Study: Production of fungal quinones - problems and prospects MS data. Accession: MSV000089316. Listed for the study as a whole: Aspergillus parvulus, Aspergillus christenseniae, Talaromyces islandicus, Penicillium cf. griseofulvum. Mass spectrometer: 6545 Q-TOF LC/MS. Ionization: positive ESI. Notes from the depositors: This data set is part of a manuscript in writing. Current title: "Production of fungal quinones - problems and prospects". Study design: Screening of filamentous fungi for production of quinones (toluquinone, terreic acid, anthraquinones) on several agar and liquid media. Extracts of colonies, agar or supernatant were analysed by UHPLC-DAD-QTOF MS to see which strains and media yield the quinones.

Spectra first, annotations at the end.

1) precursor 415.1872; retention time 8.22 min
m/z 182.080|0.190(C9H12NO3+) 184.075|0.036 365.148|0.050(C21H21N2O4+ (loss of CH6O2)) 383.160|0.121(C21H23N2O5+ (loss of CH4O)) 397.176|1.000(C22H25N2O5+ (loss of H2O)) 398.182|0.021 415.185|0.070(C22H27N2O6+ (precursor)).
2) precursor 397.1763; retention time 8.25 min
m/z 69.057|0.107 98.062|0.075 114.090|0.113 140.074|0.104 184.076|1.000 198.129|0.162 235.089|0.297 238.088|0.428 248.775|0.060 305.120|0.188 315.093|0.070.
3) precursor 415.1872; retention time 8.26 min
m/z 128.062|0.028 182.081|0.226(C9H12NO3+) 184.075|0.061(C12H10NO+) 365.150|0.090(C21H21N2O4+ (loss of CH6O2)) 383.160|0.168(C21H23N2O5+ (loss of CH4O)) 397.176|1.000(C22H25N2O5+ (loss of H2O)) 415.186|0.086(C22H27N2O6+ (precursor)).
4) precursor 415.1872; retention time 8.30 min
m/z 182.081|0.171(C9H12NO3+) 184.076|0.065(C12H10NO+) 365.150|0.059(C21H21N2O4+ (loss of CH6O2)) 383.160|0.069(C21H23N2O5+ (loss of CH4O)) 397.175|1.000(C22H25N2O5+ (loss of H2O)) 398.175|0.037 415.186|0.106(C22H27N2O6+ (precursor)).
5) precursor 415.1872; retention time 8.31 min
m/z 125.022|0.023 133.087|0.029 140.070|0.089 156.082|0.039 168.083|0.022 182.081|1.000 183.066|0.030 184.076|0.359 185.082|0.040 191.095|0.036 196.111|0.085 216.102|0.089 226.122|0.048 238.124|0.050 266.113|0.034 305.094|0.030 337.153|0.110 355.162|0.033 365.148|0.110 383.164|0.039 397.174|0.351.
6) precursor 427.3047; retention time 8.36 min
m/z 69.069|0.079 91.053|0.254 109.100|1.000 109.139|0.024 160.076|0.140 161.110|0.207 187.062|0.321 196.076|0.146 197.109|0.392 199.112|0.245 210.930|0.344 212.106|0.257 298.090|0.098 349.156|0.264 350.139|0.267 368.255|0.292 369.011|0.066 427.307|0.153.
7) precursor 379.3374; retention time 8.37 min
m/z 41.038|0.034 57.069|0.294(C4H9+) 67.054|0.030 69.069|1.000(C5H9+) 79.054|0.025 81.070|0.078(C6H9+) 83.085|0.255(C6H11+) 95.084|0.119(C7H11+) 105.069|0.042(C8H9+) 107.084|0.040(C8H11+) 109.101|0.034 123.117|0.049(C9H15+) 125.132|0.079(C9H17+) 131.085|0.040 133.100|0.035 135.117|0.046(C10H15+) 143.085|0.029 145.101|0.105(C11H13+) 147.118|0.046(C11H15+) 149.133|0.045(C11H17+) 157.101|0.020 159.116|0.142(C12H15+) 161.132|0.023 163.148|0.024 171.116|0.031 173.132|0.038 175.149|0.021 185.132|0.023 199.148|0.038 201.163|0.036 211.147|0.032 213.164|0.057(C16H21+ (loss of C12H22)) 253.195|0.073(C19H25+ (loss of C9H18)) 295.242|0.036 309.257|0.039 379.335|0.034(C28H43+ (precursor)).
8) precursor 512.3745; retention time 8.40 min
m/z 41.038|0.033 43.054|0.044(C3H7+) 55.053|0.074(C4H7+) 57.069|0.140(C4H9+) 67.054|0.057(C5H7+) 69.069|1.000(C5H9+) 71.085|0.046(C5H11+) 74.022|0.027 79.054|0.071(C6H7+) 81.070|0.096(C6H9+) 83.085|0.169(C6H11+) 93.069|0.093(C7H9+) 95.086|0.051(C7H11+) 105.069|0.081(C8H9+) 107.085|0.099(C8H11+) 109.100|0.047(C8H13+) 117.070|0.026 119.086|0.062(C9H11+) 121.101|0.081(C9H13+) 131.085|0.070(C10H11+) 133.100|0.062(C10H13+) 135.116|0.036 145.101|0.145(C11H13+) 147.117|0.091(C11H15+) 149.133|0.042(C11H17+) 159.116|0.145(C12H15+) 161.132|0.078(C12H17+) 171.116|0.062(C13H15+) 173.131|0.026 175.147|0.027 185.133|0.027 197.133|0.034 199.148|0.023 201.163|0.022 213.164|0.037 253.195|0.056(C19H25+).
9) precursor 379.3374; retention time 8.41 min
m/z 41.038|0.023 55.054|0.022 57.069|0.251(C4H9+) 67.053|0.027 69.069|1.000(C5H9+) 81.070|0.075(C6H9+) 83.085|0.211(C6H11+) 93.069|0.029 95.085|0.056(C7H11+) 105.069|0.040 107.085|0.041(C8H11+) 109.100|0.038 121.101|0.049(C9H13+) 123.116|0.032 125.132|0.069(C9H17+) 131.085|0.037 133.101|0.035 135.117|0.024 143.085|0.026 145.101|0.110(C11H13+) 147.117|0.035 149.132|0.028 157.100|0.023 159.117|0.136(C12H15+) 161.132|0.027 173.132|0.026 199.148|0.032 201.164|0.021 253.195|0.051(C19H25+ (loss of C9H18)) 295.241|0.021 309.257|0.030 379.336|0.046(C28H43+ (precursor)).
10) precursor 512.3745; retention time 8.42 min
m/z 41.038|0.113(C3H5+) 46.028|0.065(CH4NO+) 55.054|0.136(C4H7+) 57.069|0.239(C4H9+) 67.053|0.051(C5H7+) 69.069|1.000(C5H9+) 71.085|0.048(C5H11+) 79.054|0.039 81.070|0.110(C6H9+) 83.085|0.201(C6H11+) 91.053|0.071(C7H7+) 93.070|0.099(C7H9+) 95.085|0.090(C7H11+) 97.100|0.036 105.069|0.064(C8H9+) 107.085|0.137(C8H11+) 109.100|0.063(C8H13+) 117.070|0.047(C9H9+) 119.086|0.071(C9H11+) 121.101|0.056(C9H13+) 123.117|0.039 131.086|0.073(C10H11+) 133.101|0.105(C10H13+) 143.084|0.041(C11H11+) 145.101|0.180(C11H13+) 147.116|0.037 149.132|0.039 159.116|0.244(C12H15+) 161.132|0.044(C12H17+) 171.118|0.039 173.132|0.030 183.116|0.030 197.133|0.046(C15H17+) 199.147|0.030 213.164|0.040(C16H21+) 283.240|0.031.
11) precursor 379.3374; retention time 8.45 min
m/z 41.038|0.032 55.054|0.021 57.069|0.231(C4H9+) 67.054|0.024 69.069|1.000(C5H9+) 81.070|0.059(C6H9+) 83.085|0.198(C6H11+) 95.085|0.040(C7H11+) 105.069|0.024 107.085|0.048(C8H11+) 109.100|0.048(C8H13+) 119.085|0.023 121.101|0.030 123.116|0.041(C9H15+) 125.132|0.065(C9H17+) 131.085|0.036 133.101|0.033 135.116|0.029 143.085|0.023 145.101|0.126(C11H13+) 147.117|0.045(C11H15+) 149.133|0.042(C11H17+) 157.100|0.021 159.117|0.140(C12H15+) 161.132|0.028 163.148|0.022 171.117|0.022 173.132|0.034 187.148|0.021 199.148|0.035 201.164|0.026 213.164|0.026 253.195|0.052(C19H25+ (loss of C9H18)) 295.242|0.027 309.257|0.025 379.335|0.047(C28H43+ (precursor)).
12) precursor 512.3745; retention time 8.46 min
m/z 41.038|0.054(C3H5+) 55.055|0.034 57.069|0.262(C4H9+) 67.053|0.090(C5H7+) 69.069|1.000(C5H9+) 71.085|0.065(C5H11+) 77.039|0.074(C6H5+) 79.054|0.107(C6H7+) 81.070|0.173(C6H9+) 83.085|0.154(C6H11+) 88.038|0.050(C3H6NO2+) 91.054|0.054(C7H7+) 93.069|0.125(C7H9+) 95.085|0.180(C7H11+) 105.070|0.108(C8H9+) 107.085|0.070(C8H11+) 109.100|0.036 117.070|0.087(C9H9+) 119.085|0.039 121.101|0.136(C9H13+) 134.043|0.047(C4H8NO4+) 135.116|0.091(C10H15+) 145.102|0.071 147.118|0.058(C11H15+) 149.133|0.073(C11H17+) 157.101|0.059(C12H13+) 159.116|0.122(C12H15+) 161.132|0.049(C12H17+) 175.147|0.042(C13H19+) 185.133|0.066(C14H17+) 197.134|0.035 199.148|0.088(C15H19+) 200.156|0.040 201.163|0.039 213.164|0.082(C16H21+) 253.194|0.036.
13) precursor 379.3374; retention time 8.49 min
m/z 41.038|0.023 55.054|0.027 57.069|0.251(C4H9+) 67.054|0.036 69.069|1.000(C5H9+) 81.070|0.066(C6H9+) 83.085|0.227(C6H11+) 95.085|0.059(C7H11+) 97.101|0.022 105.069|0.024 107.085|0.038 109.100|0.049(C8H13+) 121.101|0.029 123.116|0.038 125.132|0.069(C9H17+) 131.085|0.034 133.101|0.061(C10H13+) 135.116|0.038 143.085|0.023 145.101|0.109(C11H13+) 147.117|0.051(C11H15+) 149.133|0.038 157.100|0.028 159.117|0.128(C12H15+) 161.132|0.030 163.148|0.027 173.132|0.039 187.147|0.025 199.148|0.047(C15H19+ (loss of C13H24)) 201.163|0.030 213.164|0.037 253.195|0.047(C19H25+ (loss of C9H18)) 309.257|0.038 379.335|0.054(C28H43+ (precursor)).
14) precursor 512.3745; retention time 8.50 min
m/z 41.039|0.038 55.054|0.050(C4H7+) 57.069|0.317(C4H9+) 67.053|0.051(C5H7+) 69.069|1.000(C5H9+) 74.023|0.031 79.054|0.032 81.070|0.224(C6H9+) 83.085|0.336(C6H11+) 93.069|0.149(C7H9+) 95.085|0.083(C7H11+) 105.069|0.102(C8H9+) 107.085|0.173(C8H11+) 115.052|0.031 116.035|0.031 117.070|0.051(C9H9+) 121.101|0.122(C9H13+) 123.117|0.044(C9H15+) 131.085|0.073(C10H11+) 133.102|0.098(C10H13+) 134.045|0.057(C4H8NO4+) 145.101|0.242(C11H13+) 147.118|0.047 149.131|0.058(C11H17+) 157.100|0.086(C12H13+) 159.116|0.210(C12H15+) 161.132|0.081(C12H17+) 163.147|0.041(C12H19+) 173.132|0.080(C13H17+) 185.133|0.079(C14H17+) 197.134|0.042(C15H17+) 199.147|0.068(C15H19+) 213.164|0.058(C16H21+) 215.180|0.032 253.195|0.082(C19H25+) 254.203|0.038.
15) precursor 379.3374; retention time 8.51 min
m/z 41.038|0.035 55.054|0.029 57.069|0.266(C4H9+) 67.053|0.029 69.069|1.000(C5H9+) 81.070|0.084(C6H9+) 83.085|0.278(C6H11+) 93.069|0.022 95.085|0.065(C7H11+) 105.069|0.032 107.085|0.037 109.101|0.038 119.085|0.022 121.101|0.036 123.117|0.037 125.132|0.088(C9H17+) 131.085|0.044(C10H11+) 133.101|0.041(C10H13+) 135.116|0.027 143.085|0.023 145.100|0.140(C11H13+) 147.117|0.047(C11H15+) 149.133|0.029 157.101|0.022 159.116|0.161(C12H15+) 161.132|0.039 171.117|0.026 173.132|0.026 185.133|0.026 199.148|0.039 201.164|0.028 213.164|0.037 253.195|0.067(C19H25+ (loss of C9H18)) 255.211|0.023 309.257|0.039 379.336|0.050(C28H43+ (precursor)).
16) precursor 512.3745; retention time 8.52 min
m/z 41.038|0.076(C3H5+) 55.054|0.132(C4H7+) 57.069|0.299(C4H9+) 67.053|0.074(C5H7+) 69.069|1.000(C5H9+) 79.054|0.043(C6H7+) 83.085|0.130(C6H11+) 88.038|0.078(C3H6NO2+) 93.069|0.148(C7H9+) 95.085|0.090(C7H11+) 105.069|0.091(C8H9+) 107.085|0.113(C8H11+) 109.100|0.034 116.034|0.052(C4H6NO3+) 118.070|0.032 119.085|0.050(C9H11+) 121.101|0.156(C9H13+) 123.116|0.044(C9H15+) 131.085|0.067(C10H11+) 133.101|0.068(C10H13+) 134.102|0.033 135.116|0.119(C10H15+) 145.101|0.071(C11H13+) 147.116|0.044(C11H15+) 149.132|0.071(C11H17+) 157.101|0.047(C12H13+) 159.117|0.246(C12H15+) 161.132|0.070(C12H17+) 169.101|0.030 173.132|0.099(C13H17+) 183.116|0.058(C14H15+) 195.116|0.035 199.149|0.030 201.162|0.048(C15H21+) 225.163|0.033 379.327|0.035.
17) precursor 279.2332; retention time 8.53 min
m/z 67.054|0.348(C5H7+) 69.069|0.027(C5H9+) 71.048|0.021(C4H7O+) 81.070|0.306(C6H9+ (loss of C12H22O2)) 83.084|0.019(C6H11+ (loss of C12H20O2)) 95.085|0.273(C7H11+ (loss of C11H20O2)) 97.064|0.029(C6H9O+ (loss of C12H22O)) 97.101|0.041(C7H13+ (loss of C11H18O2)) 107.084|0.031 109.101|0.350(C8H13+ (loss of C10H18O2)) 121.101|0.045(C9H13+ (loss of C9H18O2)) 123.116|0.442(C9H15+ (loss of C9H16O2)) 135.116|0.046(C10H15+ (loss of C8H16O2)) 137.097|0.031(C9H13O+ (loss of C9H18O)) 137.132|0.201(C10H17+ (loss of C8H14O2)) 141.090|0.028(C8H13O2+ (loss of C10H18)) 147.114|0.023 149.133|0.085(C11H17+ (loss of C7H14O2)) 151.148|0.059(C11H19+ (loss of C7H12O2)) 161.133|0.022(C12H17+ (loss of C6H14O2)) 163.112|0.027(C11H15O+ (loss of C7H16O)) 165.163|0.019(C12H21+ (loss of C6H10O2)) 173.131|0.043 175.147|0.040(C13H19+ (loss of C5H12O2)) 177.128|0.021(C12H17O+ (loss of C6H14O)) 177.162|0.042(C13H21+ (loss of C5H10O2)) 179.144|0.037 191.143|0.060(C13H19O+ (loss of C5H12O)) 195.139|0.038 201.163|0.028(C15H21+ (loss of C3H10O2)) 203.177|0.020(C15H23+ (loss of C3H8O2)) 209.153|0.041(C13H21O2+ (loss of C5H10)) 223.171|0.036 243.212|0.062 261.221|0.078(C18H29O+ (loss of H2O)) 279.232|1.000(C18H31O2+ (precursor)).
18) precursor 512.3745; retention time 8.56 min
m/z 41.038|0.159(C3H5+) 43.053|0.062(C3H7+) 55.053|0.127(C4H7+) 57.069|0.073(C4H9+) 67.053|0.045(C5H7+) 69.069|1.000(C5H9+) 70.028|0.082(C3H4NO+) 72.080|0.080(C4H10N+) 79.054|0.077(C6H7+) 81.070|0.159(C6H9+) 83.085|0.147(C6H11+) 91.053|0.082(C7H7+) 93.069|0.144(C7H9+) 95.084|0.082(C7H11+) 105.069|0.079(C8H9+) 107.085|0.123(C8H11+) 109.100|0.051(C8H13+) 117.070|0.078(C9H9+) 119.084|0.122(C9H11+) 129.070|0.045(C10H9+) 131.085|0.102(C10H11+) 135.116|0.072(C10H15+) 143.085|0.173(C11H11+) 144.091|0.050 145.100|0.204(C11H13+) 147.118|0.049(C11H15+) 157.101|0.159(C12H13+) 159.116|0.160(C12H15+) 161.134|0.069 163.147|0.103(C12H19+) 171.115|0.111(C13H15+) 185.132|0.073(C14H17+) 187.149|0.046(C14H19+) 241.195|0.121(C18H25+) 253.194|0.053(C19H25+) 279.209|0.059(C21H27+).

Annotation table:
1 (415.1872): C22H27N2O6+; most likely C22H26N2O6 as [M+H]+. No structure assigned.
2 (397.1763): No annotation.
3 (415.1872): C22H27N2O6+; most likely C22H26N2O6 as [M+H]+. No structure assigned.
4 (415.1872): C22H27N2O6+; most likely C22H26N2O6 as [M+H]+. No structure assigned.
5 (415.1872): No confident match or formula.
6 (427.3047): No confident match or formula.
7 (379.3374): The ion is C28H43+.
Candidates, with the chance of each: Ergosterol, CC(C)C(C)C=CC(C)C1CCC2C3=CC=C4CC(O)CCC4(C)C3CCC21C as [M+H-H2O]+, p=26%; CC(C)C(C)C=CC(C)C1CCC2C3C(O)C=C4CC(O)CCC4(C)C3CCC12C as [M+H-2H2O]+, p=8%; CC1=C(C=CC2=CCCC3(C)C2CCC3C(C)C=CC(C)C(C)C)CC(O)CC1 as [M+H-H2O]+, p=4%; ergosta-7,22-diene-3beta,6beta-diol, CC(C)C(C)C=CC(C)C1CCC2C3=CC(O)C4CC(O)CCC4(C)C3CCC21C as [M+H-2H2O]+, p=3%; none of these, p=59%
8 (512.3745): The ion is C32H50NO4+.
9 (379.3374): The ion is C28H43+.
Candidates, with the chance of each: Ergosterol, CC(C)C(C)C=CC(C)C1CCC2C3=CC=C4CC(O)CCC4(C)C3CCC21C as [M+H-H2O]+, p=26%; CC(C)C(C)C=CC(C)C1CCC2C3C(O)C=C4CC(O)CCC4(C)C3CCC12C as [M+H-2H2O]+, p=8%; CC1=C(C=CC2=CCCC3(C)C2CCC3C(C)C=CC(C)C(C)C)CC(O)CC1 as [M+H-H2O]+, p=4%; ergosta-7,22-diene-3beta,6beta-diol, CC(C)C(C)C=CC(C)C1CCC2C3=CC(O)C4CC(O)CCC4(C)C3CCC21C as [M+H-2H2O]+, p=3%; none of these, p=59%
10 (512.3745): The ion is C32H50NO4+. Likely class: Steroids and steroid derivatives.
11 (379.3374): The ion is C28H43+.
Candidates, with the chance of each: Ergosterol, CC(C)C(C)C=CC(C)C1CCC2C3=CC=C4CC(O)CCC4(C)C3CCC21C as [M+H-H2O]+, p=26%; CC(C)C(C)C=CC(C)C1CCC2C3C(O)C=C4CC(O)CCC4(C)C3CCC12C as [M+H-2H2O]+, p=8%; CC1=C(C=CC2=CCCC3(C)C2CCC3C(C)C=CC(C)C(C)C)CC(O)CC1 as [M+H-H2O]+, p=4%; ergosta-7,22-diene-3beta,6beta-diol, CC(C)C(C)C=CC(C)C1CCC2C3=CC(O)C4CC(O)CCC4(C)C3CCC21C as [M+H-2H2O]+, p=3%; none of these, p=59%
12 (512.3745): The ion is C32H50NO4+. Likely class: Steroids and steroid derivatives.
13 (379.3374): The ion is C28H43+.
Candidates, with the chance of each: Ergosterol, CC(C)C(C)C=CC(C)C1CCC2C3=CC=C4CC(O)CCC4(C)C3CCC21C as [M+H-H2O]+, p=26%; CC(C)C(C)C=CC(C)C1CCC2C3C(O)C=C4CC(O)CCC4(C)C3CCC12C as [M+H-2H2O]+, p=8%; CC1=C(C=CC2=CCCC3(C)C2CCC3C(C)C=CC(C)C(C)C)CC(O)CC1 as [M+H-H2O]+, p=4%; ergosta-7,22-diene-3beta,6beta-diol, CC(C)C(C)C=CC(C)C1CCC2C3=CC(O)C4CC(O)CCC4(C)C3CCC21C as [M+H-2H2O]+, p=3%; none of these, p=59%
14 (512.3745): The ion is C32H50NO4+. Likely class: Steroids and steroid derivatives.
15 (379.3374): The ion is C28H43+.
Candidates, with the chance of each: Ergosterol, CC(C)C(C)C=CC(C)C1CCC2C3=CC=C4CC(O)CCC4(C)C3CCC21C as [M+H-H2O]+, p=26%; CC(C)C(C)C=CC(C)C1CCC2C3C(O)C=C4CC(O)CCC4(C)C3CCC12C as [M+H-2H2O]+, p=8%; CC1=C(C=CC2=CCCC3(C)C2CCC3C(C)C=CC(C)C(C)C)CC(O)CC1 as [M+H-H2O]+, p=4%; ergosta-7,22-diene-3beta,6beta-diol, CC(C)C(C)C=CC(C)C1CCC2C3=CC(O)C4CC(O)CCC4(C)C3CCC21C as [M+H-2H2O]+, p=3%; none of these, p=59%
16 (512.3745): The ion is C32H50NO4+.
17 (279.2332): The ion is C18H31O2+.
18 (512.3745): The ion is C32H50NO4+.
